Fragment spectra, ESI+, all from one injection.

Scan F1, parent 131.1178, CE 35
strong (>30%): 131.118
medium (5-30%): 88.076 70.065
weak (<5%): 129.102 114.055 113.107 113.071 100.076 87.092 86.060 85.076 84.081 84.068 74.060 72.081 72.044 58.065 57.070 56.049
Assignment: Level 3: C6H14N2O | [M+H]+ | 1-Piperazineethanol or isomer | OCCN1CCNCC1. tR 515 s.
Annotated peaks: 131.118 C6H15N2O+ precursor; 113.107 C6H13N2+ loss of H2O; 88.076 C4H10NO+ loss of C2H5N; 84.081 C5H10N+ loss of CH5NO; 70.065 C4H8N+ loss of C2H7NO; 58.065 C3H8N+ loss of C3H7NO; 56.049 C3H6N+ loss of C3H9NO

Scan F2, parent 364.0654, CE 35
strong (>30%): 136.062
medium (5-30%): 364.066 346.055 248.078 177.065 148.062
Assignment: Ion C10H15N5O8P+, likely [M+H]+ of C10H14N5O8P; structure open. tR 519 s.
Annotated peaks: 364.066 C10H15N5O8P+ precursor; 346.055 C10H13N5O7P+ loss of H2O; 148.062 C6H6N5+; 136.062 C5H6N5+
Ranked candidates for C10H14N5O8P [M+H]+: Fosdenopterin, Nc1nc2c(c(=O)[nH]1)NC1C(N2)OC2COP(=O)(O)OC2C1(O)O 0.07; Nc1ncnc2c1ncn2C1(O)OC(COP(=O)(O)O)C(O)C1O (in silico) 0.03; not listed 0.90

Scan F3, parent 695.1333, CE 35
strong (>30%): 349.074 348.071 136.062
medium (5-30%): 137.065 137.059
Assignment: Ion formula C20H29N10O14P2+; adduct and structure open. tR 512 s.
Annotated peaks: 136.062 C5H6N5+

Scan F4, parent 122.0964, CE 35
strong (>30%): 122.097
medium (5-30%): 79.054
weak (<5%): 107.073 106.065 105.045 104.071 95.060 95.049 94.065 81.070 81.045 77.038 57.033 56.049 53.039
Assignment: Ion C8H12N+, likely [M+H]+ of C8H11N; structure open. tR 521 s.
Annotated peaks: 122.097 C8H12N+ precursor; 107.073 C7H9N+•; 106.065 C7H8N+ loss of CH4; 94.065 C6H8N+ loss of C2H4; 81.070 C6H9+ loss of C2H3N; 79.054 C6H7+ loss of C2H5N; 77.038 C6H5+ loss of C2H7N; 56.049 C3H6N+ loss of C5H6; 53.039 C4H5+ loss of C4H7N
Ranked candidates for C8H11N [M+H]+: 2,4,6-Trimethylpyridine, Cc1cc(C)nc(C)c1 0.40; 2,3,6-trimethylpyridine, Cc1ccc(C)c(C)n1 0.06; not listed 0.54

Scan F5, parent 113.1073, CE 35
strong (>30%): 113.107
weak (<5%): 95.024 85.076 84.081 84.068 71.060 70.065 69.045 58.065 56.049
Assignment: C6H12N2, [M+H]+: 1,4-Diazabicyclo[2.2.2]octane or an isomer (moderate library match). C1CN2CCN1CC2. tR 518 s.
Annotated peaks: 113.107 C6H13N2+ precursor; 84.081 C5H10N+ loss of CH3N; 70.065 C4H8N+ loss of C2H5N; 58.065 C3H8N+ loss of C3H5N; 56.049 C3H6N+ loss of C3H7N

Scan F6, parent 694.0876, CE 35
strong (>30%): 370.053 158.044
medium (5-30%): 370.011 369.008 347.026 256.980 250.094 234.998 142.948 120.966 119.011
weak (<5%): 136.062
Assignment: Unassigned. tR 518 s.

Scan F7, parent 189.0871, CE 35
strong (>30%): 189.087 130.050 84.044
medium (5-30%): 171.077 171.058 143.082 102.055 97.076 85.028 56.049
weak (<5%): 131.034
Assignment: Ion C7H13N2O4+, likely [M+H]+ of C7H12N2O4; structure open. tR 520 s.
Annotated peaks: 189.087 C7H13N2O4+ precursor; 171.077 C7H11N2O3+ loss of H2O; 143.082 C6H11N2O2+ loss of CH2O2; 131.034 C5H7O4+ loss of C2H6N2; 130.050 C5H8NO3+ loss of C2H5NO; 102.055 C4H8NO2+ loss of C3H5NO2; 97.076 C5H9N2+ loss of C2H4O4; 85.028 C4H5O2+; 84.044 C4H6NO+; 56.049 C3H6N+
Ranked candidates for C7H12N2O4 [M+H]+: 2-(1-aminoethylideneamino)pentanedioic acid, CC(N)=NC(CCC(=O)O)C(=O)O 0.27; 2-(ethyldiazenyl)pentanedioic acid, CCN=NC(CCC(=O)O)C(=O)O 0.10; 2-(methyliminomethylamino)pentanedioic acid, CN=CNC(CCC(=O)O)C(=O)O 0.08; not listed 0.55

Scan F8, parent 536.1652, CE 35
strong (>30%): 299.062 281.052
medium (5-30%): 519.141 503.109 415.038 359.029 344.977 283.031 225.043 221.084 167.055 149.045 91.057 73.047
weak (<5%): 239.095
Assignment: No confident match or formula. tR 514 s.

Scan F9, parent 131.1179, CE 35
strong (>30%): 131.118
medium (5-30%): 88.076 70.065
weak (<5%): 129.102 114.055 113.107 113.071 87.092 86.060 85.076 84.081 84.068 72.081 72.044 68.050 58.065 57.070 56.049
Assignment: C6H14N2O, [M+H]+: 1-Piperazineethanol or an isomer (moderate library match). OCCN1CCNCC1. tR 520 s.
Annotated peaks: 131.118 C6H15N2O+ precursor; 113.107 C6H13N2+ loss of H2O; 88.076 C4H10NO+ loss of C2H5N; 84.081 C5H10N+ loss of CH5NO; 70.065 C4H8N+ loss of C2H7NO; 58.065 C3H8N+ loss of C3H7NO; 56.049 C3H6N+ loss of C3H9NO

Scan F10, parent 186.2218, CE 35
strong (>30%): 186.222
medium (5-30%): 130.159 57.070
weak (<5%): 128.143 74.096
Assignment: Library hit: Tributylamine; C12H27N; [M+H]+; CCCCN(CCCC)CCCC. tR 513 s.
Annotated peaks: 186.222 C12H28N+ precursor; 130.159 C8H20N+ (*N(CCCC)CCCC); 128.143 C8H18N+ (*N(CCCC)CCCC); 74.096 C4H12N+; 57.070 C4H9+ (*CCCC)

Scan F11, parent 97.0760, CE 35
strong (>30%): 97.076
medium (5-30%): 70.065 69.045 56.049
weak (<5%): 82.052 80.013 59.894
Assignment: Ion formula C5H9N2+; adduct and structure open. tR 512 s.
Annotated peaks: 97.076 C5H9N2+ precursor; 70.065 C4H8N+ loss of HCN; 69.045 C3H5N2+ loss of C2H4; 56.049 C3H6N+ loss of C2H3N

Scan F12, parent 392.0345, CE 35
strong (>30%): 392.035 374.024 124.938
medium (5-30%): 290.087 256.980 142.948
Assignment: Unassigned. tR 514 s.

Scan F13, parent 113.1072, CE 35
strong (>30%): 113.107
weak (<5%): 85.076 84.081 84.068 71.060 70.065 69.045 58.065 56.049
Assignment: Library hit: 1,4-Diazabicyclo[2.2.2]octane; C6H12N2; [M+H]+; C1CN2CCN1CC2. tR 513 s.
Annotated peaks: 113.107 C6H13N2+ precursor; 84.081 C5H10N+ loss of CH3N; 70.065 C4H8N+ loss of C2H5N; 58.065 C3H8N+ loss of C3H5N; 56.049 C3H6N+ loss of C3H7N

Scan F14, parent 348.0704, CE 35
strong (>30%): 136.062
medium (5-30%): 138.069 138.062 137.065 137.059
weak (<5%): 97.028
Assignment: Ion formula C10H15N5O7P+; adduct and structure open. tR 517 s.
Annotated peaks: 136.062 C5H6N5+; 97.028 C5H5O2+

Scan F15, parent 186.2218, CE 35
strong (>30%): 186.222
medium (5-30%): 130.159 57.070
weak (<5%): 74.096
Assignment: Ion formula C12H28N+; adduct and structure open. tR 517 s.
Annotated peaks: 186.222 C12H28N+ precursor; 130.159 C8H20N+ loss of C4H8; 74.096 C4H12N+; 57.070 C4H9+

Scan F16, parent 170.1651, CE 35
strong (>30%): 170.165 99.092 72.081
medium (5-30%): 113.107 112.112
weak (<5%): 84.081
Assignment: Ion C9H20N3+, likely [M+H]+ of C9H19N3; structure open. tR 518 s.
Annotated peaks: 170.165 C9H20N3+ precursor; 113.107 C6H13N2+ loss of C3H7N; 112.112 C7H14N+ loss of C2H6N2; 99.092 C5H11N2+ loss of C4H9N; 84.081 C5H10N+ loss of C4H10N2; 72.081 C4H10N+ loss of C5H10N2

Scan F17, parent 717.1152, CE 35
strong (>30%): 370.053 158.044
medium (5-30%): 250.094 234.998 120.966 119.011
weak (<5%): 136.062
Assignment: Ion formula C20H28N10NaO14P2+; adduct and structure open. tR 515 s.
Annotated peaks: 136.062 C5H6N5+; 119.011 C5H4NaO2+

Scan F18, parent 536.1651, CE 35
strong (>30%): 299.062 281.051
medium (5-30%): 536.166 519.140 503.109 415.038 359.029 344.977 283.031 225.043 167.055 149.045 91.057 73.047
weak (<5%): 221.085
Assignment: Unassigned. tR 521 s.

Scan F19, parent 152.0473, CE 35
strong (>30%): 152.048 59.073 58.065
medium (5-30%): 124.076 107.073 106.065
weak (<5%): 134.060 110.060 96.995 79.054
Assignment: Ion formula C6H11KNO+; adduct and structure open. Another ion of the same compound would help confirm this. tR 521 s.
Annotated peaks: 152.048 C6H11KNO+ precursor; 79.054 C6H7+ loss of H4KNO; 58.065 C3H8N+ loss of C3H3KO

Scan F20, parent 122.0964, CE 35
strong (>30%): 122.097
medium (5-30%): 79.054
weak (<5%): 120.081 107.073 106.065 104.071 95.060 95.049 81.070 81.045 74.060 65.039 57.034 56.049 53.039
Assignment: Ion C8H12N+, likely [M+H]+ of C8H11N; structure open. tR 516 s.
Annotated peaks: 122.097 C8H12N+ precursor; 107.073 C7H9N+•; 106.065 C7H8N+ loss of CH4; 81.070 C6H9+ loss of C2H3N; 79.054 C6H7+ loss of C2H5N; 65.039 C5H5+ loss of C3H7N; 56.049 C3H6N+ loss of C5H6; 53.039 C4H5+ loss of C4H7N
Ranked candidates for C8H11N [M+H]+: 2,4,6-Trimethylpyridine, Cc1cc(C)nc(C)c1 0.40; 2,3,6-trimethylpyridine, Cc1ccc(C)c(C)n1 0.06; not listed 0.54

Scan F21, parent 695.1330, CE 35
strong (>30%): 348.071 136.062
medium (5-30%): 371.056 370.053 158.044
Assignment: Ion formula C20H29N10O14P2+; adduct and structure open. Likely class: Purine nucleotides. tR 516 s.
Annotated peaks: 136.062 C5H6N5+

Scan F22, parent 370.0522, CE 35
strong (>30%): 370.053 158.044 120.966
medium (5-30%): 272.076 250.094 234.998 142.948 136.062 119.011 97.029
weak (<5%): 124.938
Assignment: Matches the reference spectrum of adenosine 5'-monophosphate. Formula C10H14N5O7P, ion [M+Na]+, structure Nc1ncnc2c1ncn2C1OC(COP(=O)(O)O)C(O)C1O. tR 520 s.
Annotated peaks: 370.053 C10H14N5NaO7P+ precursor; 136.062 C5H6N5+ protonated adenine; 119.011 C5H4NaO2+; 97.029 C5H5O2+

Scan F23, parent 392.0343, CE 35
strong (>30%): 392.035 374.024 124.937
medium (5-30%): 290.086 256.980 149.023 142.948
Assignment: Unassigned. tR 519 s.

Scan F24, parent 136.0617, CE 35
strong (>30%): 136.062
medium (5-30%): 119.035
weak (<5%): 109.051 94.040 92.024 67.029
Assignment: Level 2: Adenine | C5H5N5 | [M+H]+ | Nc1ncnc2[nH]cnc12 Possibly an in-source product of F22. tR 521 s.
Annotated peaks: 136.062 C5H6N5+ precursor; 119.035 C5H3N4+ loss of NH3; 109.051 C4H5N4+ loss of HCN; 94.040 C4H4N3+ loss of CH2N2; 92.024 C4H2N3+ loss of CH4N2; 67.029 C3H3N2+ loss of C2H3N3

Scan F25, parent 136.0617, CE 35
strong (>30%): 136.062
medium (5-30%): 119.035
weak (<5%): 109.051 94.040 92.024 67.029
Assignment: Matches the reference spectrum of Adenine. Formula C5H5N5, ion [M+H]+, structure Nc1ncnc2[nH]cnc12. Co-elutes with F21, which gives this ion as a fragment: possibly formed in the source. tR 515 s.
Annotated peaks: 136.062 C5H6N5+ precursor; 119.035 C5H3N4+ loss of NH3; 109.051 C4H5N4+ loss of HCN; 94.040 C4H4N3+ loss of CH2N2; 92.024 C4H2N3+ loss of CH4N2; 67.029 C3H3N2+ loss of C2H3N3

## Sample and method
Source: Homo sapiens
Mass spectrometer: Thermo Orbitrap Fusion Lumos Tribrid
Sample: method: HILIC positive mode; clinical group: leukemia; material: pre-infusion CD19 CAR-T cells; outcome: Long term responders; sample source: CAR-T cells
Dataset: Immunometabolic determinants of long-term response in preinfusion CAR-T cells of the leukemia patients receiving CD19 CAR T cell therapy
